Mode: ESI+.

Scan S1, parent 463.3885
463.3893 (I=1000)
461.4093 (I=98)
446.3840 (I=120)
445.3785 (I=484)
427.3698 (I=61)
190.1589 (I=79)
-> Composition C28H51N2O3+; not identified further. Retention 8.2 min.
Peaks:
190.1589 C13H20N+
427.3698 C28H47N2O+
445.3785 C28H49N2O2+
463.3893 C28H51N2O3+ (precursor)
Candidates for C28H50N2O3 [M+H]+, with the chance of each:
xestospongin B, OC12CCCCCCC3CCN4CCCC(CCCCCCC5CCN(CCC1)C2O5)C4O3 (0.30)
hydroxyxestospongin A, OC1CC2CCCCCCC3CCN4CCCC(CCCCCCC5CCN(C1)C2O5)C4O3 (0.11)
CC(CCC(=O)NCCN(C)C)C1CCC2C3CCC4CC(O)CCC4(C)C3CC(O)C12C (0.06)
something else (0.53)

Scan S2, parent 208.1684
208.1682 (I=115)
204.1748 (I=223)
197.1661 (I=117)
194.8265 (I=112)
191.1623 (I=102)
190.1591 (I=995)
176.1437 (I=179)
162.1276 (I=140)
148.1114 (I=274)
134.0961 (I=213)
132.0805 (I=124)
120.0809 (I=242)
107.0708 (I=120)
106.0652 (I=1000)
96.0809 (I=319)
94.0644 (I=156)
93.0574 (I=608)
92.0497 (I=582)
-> Ion C13H22NO+, likely [M+H]+ of C13H21NO; structure open. Retention 7.9 min.
Peaks:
92.0497 C6H6N+
94.0644 C6H8N+
96.0809 C6H10N+
106.0652 C7H8N+
120.0809 C8H10N+
134.0961 C9H12N+
148.1114 C10H14N+
162.1276 C11H16N+
176.1437 C12H18N+
190.1591 C13H20N+
208.1682 C13H22NO+ (precursor)

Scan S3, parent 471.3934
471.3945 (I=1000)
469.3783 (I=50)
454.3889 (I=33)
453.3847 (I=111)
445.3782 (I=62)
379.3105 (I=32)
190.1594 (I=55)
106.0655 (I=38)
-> Best ion formula, uncertain: C30H51N2O2+. Retention 7.9 min.
Peaks:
106.0655 C7H8N+
190.1594 C13H20N+
445.3782 C28H49N2O2+
453.3847 C30H49N2O+
471.3945 C30H51N2O2+ (precursor)

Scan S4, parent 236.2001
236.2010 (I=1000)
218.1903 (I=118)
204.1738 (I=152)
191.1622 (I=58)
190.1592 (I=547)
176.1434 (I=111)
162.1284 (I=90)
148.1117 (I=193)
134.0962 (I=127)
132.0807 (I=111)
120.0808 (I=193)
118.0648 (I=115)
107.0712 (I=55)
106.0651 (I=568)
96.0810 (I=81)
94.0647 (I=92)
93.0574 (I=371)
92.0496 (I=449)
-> Ion C15H26NO+, likely [M+H]+ of C15H25NO; structure open. Likely class: Pyridines and derivatives. Retention 8.3 min.
Peaks:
92.0496 C6H6N+
94.0647 C6H8N+
96.0810 C6H10N+
106.0651 C7H8N+
118.0648 C8H8N+
120.0808 C8H10N+
134.0962 C9H12N+
148.1117 C10H14N+
162.1284 C11H16N+
176.1434 C12H18N+
190.1592 C13H20N+
204.1738 C14H22N+
218.1903 C15H24N+
236.2010 C15H26NO+ (precursor)
Candidates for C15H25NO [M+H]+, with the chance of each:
10-pyridin-3-yldecan-1-ol, OCCCCCCCCCCc1cccnc1 (0.09)
10-pyridin-2-yldecan-1-ol, OCCCCCCCCCCc1ccccn1 (0.04)
something else (0.87)

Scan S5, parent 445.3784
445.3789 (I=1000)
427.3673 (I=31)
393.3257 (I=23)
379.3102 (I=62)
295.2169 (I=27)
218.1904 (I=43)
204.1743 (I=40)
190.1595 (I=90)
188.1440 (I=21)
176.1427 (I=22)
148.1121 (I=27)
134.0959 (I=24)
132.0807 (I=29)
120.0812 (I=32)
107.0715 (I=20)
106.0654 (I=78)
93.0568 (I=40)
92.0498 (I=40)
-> Best ion formula, uncertain: C28H49N2O2+. Retention 7.4 min.
Peaks:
92.0498 C6H6N+
106.0654 C7H8N+
120.0812 C8H10N+
132.0807 C9H10N+
134.0959 C9H12N+
148.1121 C10H14N+
176.1427 C12H18N+
188.1440 C13H18N+
190.1595 C13H20N+
204.1743 C14H22N+
218.1904 C15H24N+
379.3102 C26H39N2+
393.3257 C27H41N2+
427.3673 C28H47N2O+
445.3789 C28H49N2O2+ (precursor)

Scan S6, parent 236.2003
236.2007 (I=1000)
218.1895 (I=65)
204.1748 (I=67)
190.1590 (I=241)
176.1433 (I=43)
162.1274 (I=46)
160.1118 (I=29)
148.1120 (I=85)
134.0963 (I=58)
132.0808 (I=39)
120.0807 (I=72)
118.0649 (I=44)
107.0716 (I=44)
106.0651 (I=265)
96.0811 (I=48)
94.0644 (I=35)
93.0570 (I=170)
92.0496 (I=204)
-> Composition C15H26NO+; not identified further. Likely class: Pyridines and derivatives. Retention 7.7 min.
Peaks:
92.0496 C6H6N+
94.0644 C6H8N+
96.0811 C6H10N+
106.0651 C7H8N+
118.0649 C8H8N+
120.0807 C8H10N+
134.0963 C9H12N+
148.1120 C10H14N+
162.1274 C11H16N+
176.1433 C12H18N+
190.1590 C13H20N+
204.1748 C14H22N+
218.1895 C15H24N+
236.2007 C15H26NO+ (precursor)

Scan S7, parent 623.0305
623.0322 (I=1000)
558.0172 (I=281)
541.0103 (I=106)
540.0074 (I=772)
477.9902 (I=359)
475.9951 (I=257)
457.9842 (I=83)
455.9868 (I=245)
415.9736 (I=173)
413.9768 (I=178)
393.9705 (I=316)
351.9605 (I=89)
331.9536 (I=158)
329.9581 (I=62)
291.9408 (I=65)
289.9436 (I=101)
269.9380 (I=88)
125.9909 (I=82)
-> No annotation. Retention 9.3 min.

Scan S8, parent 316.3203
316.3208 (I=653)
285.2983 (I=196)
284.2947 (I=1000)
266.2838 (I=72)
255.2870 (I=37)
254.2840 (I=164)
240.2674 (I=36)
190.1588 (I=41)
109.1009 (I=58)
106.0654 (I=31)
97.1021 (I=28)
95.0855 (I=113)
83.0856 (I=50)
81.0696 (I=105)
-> Ion C19H42NO2+, likely [M+H]+ of C19H41NO2; structure open. Likely class: Organooxygen compounds. Retention 9.8 min.
Peaks:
81.0696 C6H9+
83.0856 C6H11+
95.0855 C7H11+
109.1009 C8H13+
254.2840 C17H36N+
266.2838 C18H36N+
284.2947 C18H38NO+
316.3208 C19H42NO2+ (precursor)

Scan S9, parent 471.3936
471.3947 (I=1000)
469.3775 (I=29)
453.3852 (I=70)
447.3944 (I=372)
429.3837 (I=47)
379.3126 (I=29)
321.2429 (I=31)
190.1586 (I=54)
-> Best formula C30H50N2O2 as [M+H]+; not identified further. Retention 8.3 min.
Peaks:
190.1586 C13H20N+
429.3837 C28H49N2O+
453.3852 C30H49N2O+
471.3947 C30H51N2O2+ (precursor)

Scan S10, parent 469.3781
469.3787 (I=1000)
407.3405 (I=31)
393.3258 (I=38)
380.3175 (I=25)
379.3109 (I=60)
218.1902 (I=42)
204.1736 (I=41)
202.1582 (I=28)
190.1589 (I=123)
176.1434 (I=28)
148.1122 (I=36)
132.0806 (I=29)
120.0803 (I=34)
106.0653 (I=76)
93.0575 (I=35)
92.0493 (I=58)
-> Composition C30H49N2O2+; not identified further. Retention 7.4 min.
Peaks:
92.0493 C6H6N+
106.0653 C7H8N+
120.0803 C8H10N+
132.0806 C9H10N+
148.1122 C10H14N+
176.1434 C12H18N+
190.1589 C13H20N+
202.1582 C14H20N+
204.1736 C14H22N+
218.1902 C15H24N+
379.3109 C26H39N2+
393.3258 C27H41N2+
407.3405 C28H43N2+
469.3787 C30H49N2O2+ (precursor)

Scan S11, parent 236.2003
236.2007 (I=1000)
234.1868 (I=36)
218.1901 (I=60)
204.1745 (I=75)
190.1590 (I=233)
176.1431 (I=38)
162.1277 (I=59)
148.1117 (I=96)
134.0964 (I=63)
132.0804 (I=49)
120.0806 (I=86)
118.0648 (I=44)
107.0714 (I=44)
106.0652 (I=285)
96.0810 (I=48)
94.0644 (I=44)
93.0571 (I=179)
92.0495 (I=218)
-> Composition C15H26NO+; not identified further. Likely class: Pyridines and derivatives. Retention 7.7 min.
Peaks:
92.0495 C6H6N+
94.0644 C6H8N+
96.0810 C6H10N+
106.0652 C7H8N+
118.0648 C8H8N+
120.0806 C8H10N+
134.0964 C9H12N+
148.1117 C10H14N+
162.1277 C11H16N+
176.1431 C12H18N+
190.1590 C13H20N+
204.1745 C14H22N+
218.1901 C15H24N+
236.2007 C15H26NO+ (precursor)

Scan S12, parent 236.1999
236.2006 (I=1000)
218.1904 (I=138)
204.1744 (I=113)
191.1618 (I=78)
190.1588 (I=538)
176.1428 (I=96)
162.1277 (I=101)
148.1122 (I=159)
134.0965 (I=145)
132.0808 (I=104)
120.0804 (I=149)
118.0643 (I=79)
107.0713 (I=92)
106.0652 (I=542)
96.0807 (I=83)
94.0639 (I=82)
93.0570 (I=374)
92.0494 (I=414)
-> Ion C15H26NO+, likely [M+H]+ of C15H25NO; structure open. Likely class: Pyridines and derivatives. Retention 8.2 min.
Peaks:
92.0494 C6H6N+
94.0639 C6H8N+
96.0807 C6H10N+
106.0652 C7H8N+
118.0643 C8H8N+
120.0804 C8H10N+
134.0965 C9H12N+
148.1122 C10H14N+
162.1277 C11H16N+
176.1428 C12H18N+
190.1588 C13H20N+
204.1744 C14H22N+
218.1904 C15H24N+
236.2006 C15H26NO+ (precursor)
Candidates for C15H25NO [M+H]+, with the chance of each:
10-pyridin-3-yldecan-1-ol, OCCCCCCCCCCc1cccnc1 (0.09)
10-pyridin-2-yldecan-1-ol, OCCCCCCCCCCc1ccccn1 (0.04)
something else (0.87)

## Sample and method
Organism: Xestospongia (sponge)
Preparation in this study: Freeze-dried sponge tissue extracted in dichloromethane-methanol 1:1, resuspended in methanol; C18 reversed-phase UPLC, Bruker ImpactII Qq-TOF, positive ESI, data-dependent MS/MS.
Extract: dichloromethane-methanol (1:1)
Material: frozen sponge tissue
Setting: Solomon Islands
Method: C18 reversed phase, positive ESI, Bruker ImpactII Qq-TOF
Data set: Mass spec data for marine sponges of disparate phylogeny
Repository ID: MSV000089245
